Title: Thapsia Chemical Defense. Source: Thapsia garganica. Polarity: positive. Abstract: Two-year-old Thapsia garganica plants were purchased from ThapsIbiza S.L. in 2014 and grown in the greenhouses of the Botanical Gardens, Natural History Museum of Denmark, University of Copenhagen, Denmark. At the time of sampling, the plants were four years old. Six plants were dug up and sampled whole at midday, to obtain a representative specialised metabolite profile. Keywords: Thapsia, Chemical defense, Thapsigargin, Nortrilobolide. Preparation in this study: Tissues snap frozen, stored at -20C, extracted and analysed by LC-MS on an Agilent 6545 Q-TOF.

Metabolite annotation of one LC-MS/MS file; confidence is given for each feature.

{"Id": 1, "ParentMz": 132.1014, "ChargeState": "1+", "RetentionTimeS": 35, "peakList": [[41.038, 794, "C3H5+"], [42.032, 101], [43.017, 123, "C2H3O+"], [43.053, 235, "C3H7+"], [44.049, 1000, "C2H6N+"], [44.997, 86, "CHO2+"], [45.034, 136, "C2H5O+"], [56.050, 438, "C3H6N+"], [58.953, 126], [117.043, 103]]}
Interpretation: Ion C6H14NO2+, likely [M+H]+ of C6H13NO2; structure open. (p = 0.83).
Candidates for C6H13NO2 [M+H]+, with the chance of each: Leucine, CC(C)CC(N)C(=O)O, p=14%; Norleucine, CCCCC(N)C(=O)O, p=6%; not listed, p=80%

{"Id": 2, "ParentMz": 247.1337, "ChargeState": "1+", "RetentionTimeS": 58, "peakList": [[141.072, 146], [145.101, 213, "C11H13+"], [155.086, 150], [156.091, 355], [159.116, 292, "C12H15+"], [173.132, 294, "C13H17+"], [174.963, 143], [183.117, 1000, "C14H15+"], [187.113, 352], [219.137, 298, "C14H19O2+"]]}
Interpretation: Ion formula C15H19O3+; adduct and structure open. (p = 1.00)

{"Id": 3, "ParentMz": 473.1665, "ChargeState": "1+", "RetentionTimeS": 88, "peakList": [[43.017, 382, "C2H3O+"], [69.032, 153], [85.028, 595, "C4H5O2+"], [97.028, 328, "C5H5O2+"], [99.043, 237, "C5H7O2+"], [103.038, 365, "C4H7O3+"], [109.029, 272, "C6H5O2+"], [127.039, 1000, "C6H7O3+"], [149.059, 366, "C9H9O2+"], [167.071, 795, "C9H11O3+"]]}
Interpretation: Ion formula C21H29O12+; adduct and structure open. Likely class: Saccharolipids. (p = 0.99)

{"Id": 4, "ParentMz": 521.2002, "ChargeState": "1+", "RetentionTimeS": 94, "peakList": [[136.076, 9], [214.150, 10], [245.067, 16], [271.044, 10], [273.146, 51, "C15H22NaO3+"], [289.053, 144, "C9H14NaO9+"], [305.151, 9, "C19H22NaO2+"], [435.198, 18, "C21H32NaO8+"], [477.209, 115, "C23H34NaO9+"], [521.199, 1000, "C24H34NaO11+ precursor"]]}
Interpretation: Ion C24H34NaO11+, likely [M+Na]+ of C24H34O11; structure open. (p = 0.96)

{"Id": 5, "ParentMz": 209.1172, "ChargeState": "1+", "RetentionTimeS": 104, "peakList": [[45.033, 74, "C2H5O+"], [57.034, 66, "C3H5O+"], [65.039, 216, "C5H5+"], [77.038, 65, "C6H5+"], [79.054, 153, "C6H7+"], [89.038, 41, "C7H5+"], [91.054, 1000, "C7H7+"], [92.061, 40], [105.069, 318, "C8H9+"], [107.086, 170, "C8H11+"]]}
Interpretation: Ion C12H17O3+, likely [M+H]+ of C12H16O3; structure open. Likely class: Benzene and substituted derivatives. (p = 0.99)

{"Id": 6, "ParentMz": 316.3228, "ChargeState": "1+", "RetentionTimeS": 105, "peakList": [[43.053, 50], [57.069, 107, "C4H9+"], [70.065, 35, "C4H8N+"], [71.085, 64, "C5H11+"], [85.101, 31, "C6H13+"], [88.075, 150, "C4H10NO+"], [106.086, 333, "C4H12NO2+"], [106.136, 17], [298.310, 62, "C19H40NO+"], [316.324, 1000, "C19H42NO2+ precursor"]]}
Interpretation: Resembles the [M+H]+ spectrum of Lauryldiethanolamine (CCCCCCCCCCCCN(CCO)CCO, m/z 274.2741); the precursor differs by +C3H6. Likely C19H41NO2, observed as [M+H]+. The link is tentative.

{"Id": 7, "ParentMz": 199.1328, "ChargeState": "1+", "RetentionTimeS": 116, "peakList": [[55.053, 185, "C4H7+"], [85.064, 287, "C5H9O+"], [105.069, 178, "C8H9+"], [111.044, 1000, "C6H7O2+"], [125.060, 350, "C7H9O2+"], [135.116, 263, "C10H15+"], [143.087, 201], [145.100, 231], [163.111, 258, "C11H15O+"], [181.121, 904, "C11H17O2+"]]}
Interpretation: Ion formula C11H19O3+; adduct and structure open. (p = 0.98)

{"Id": 8, "ParentMz": 378.1915, "ChargeState": "1+", "RetentionTimeS": 125, "peakList": [[183.116, 212, "C14H15+"], [237.127, 388, "C17H17O+"], [255.137, 520, "C17H19O2+"], [271.131, 368, "C17H19O3+"], [283.133, 1000, "C18H19O3+"], [285.147, 332, "C18H21O3+"], [315.159, 249, "C19H23O4+"], [331.154, 234, "C19H23O5+"], [358.166, 281], [378.190, 455, "C20H28NO6+ precursor"]]}
Interpretation: Ion C20H28NO6+, likely [M+NH4]+ of C20H24O6; structure open. (p = 0.97).
Candidates for C20H24O6 [M+NH4]+, with the chance of each: Antheridic acid, C=C1C2C=C3C(C(=O)OC)C4C5(C)C(=O)OC4(CCC5O)C3(CC2)C1O, p=8%; C=C1CC23CC1(O)CCC2C12CCC(=O)C(C)(C(=O)O1)C2C3C(=O)OC, p=4%; not listed, p=88%

{"Id": 9, "ParentMz": 520.3406, "ChargeState": "1+", "RetentionTimeS": 136, "peakList": [[86.096, 65, "C5H12N+"], [104.107, 885, "C5H14NO+"], [184.073, 1000, "C5H15NO4P+"], [184.141, 42], [502.328, 205, "C26H49NO6P+"], [520.339, 800, "C26H51NO7P+ precursor"]]}
Interpretation: LPC 18:2, C26H50NO7P, [M+H]+; lysophosphatidylcholine by its class-specific fragments.

{"Id": 10, "ParentMz": 345.1704, "ChargeState": "1+", "RetentionTimeS": 150, "peakList": [[199.148, 113, "C15H19+"], [239.143, 162, "C17H19O+"], [257.153, 99, "C17H21O2+"], [267.137, 177, "C18H19O2+"], [269.117, 109, "C17H17O3+"], [285.148, 237, "C18H21O3+"], [299.163, 223, "C19H23O3+"], [313.144, 1000, "C19H21O4+"], [327.159, 95, "C20H23O4+"], [345.170, 418, "C20H25O5+ precursor"]]}
Interpretation: Tentative composition C20H25O5+. (p = 0.80)

{"Id": 11, "ParentMz": 515.2262, "ChargeState": "1+", "RetentionTimeS": 160, "peakList": [[83.010, 194, "C2H4NaO2+"], [111.041, 581, "C4H8NaO2+"], [157.100, 73, "C12H13+"], [179.083, 453], [239.104, 82, "C14H16NaO2+"], [249.089, 607, "C15H14NaO2+"], [267.099, 202, "C15H16NaO3+"], [267.135, 134, "C16H20NaO2+"], [327.157, 1000], [355.151, 180, "C19H24NaO5+"]]}
Interpretation: Ion C26H36NaO9+, likely [M+Na]+ of C26H36O9; structure open. This ion alone may not settle the call. (p = 0.90)

{"Id": 12, "ParentMz": 510.2698, "ChargeState": "1+", "RetentionTimeS": 162, "peakList": [[43.018, 113, "C2H3O+"], [133.101, 379, "C10H13+"], [142.078, 306, "C11H10+•"], [145.100, 175, "C11H13+"], [156.093, 353, "C12H12+•"], [157.101, 1000, "C12H13+"], [171.116, 571, "C13H15+"], [181.100, 219, "C14H13+"], [199.111, 261, "C14H15O+"], [227.106, 149, "C15H15O2+"]]}
Interpretation: Ion C26H40NO9+, likely [M+NH4]+ of C26H36O9; structure open. (p = 0.98)
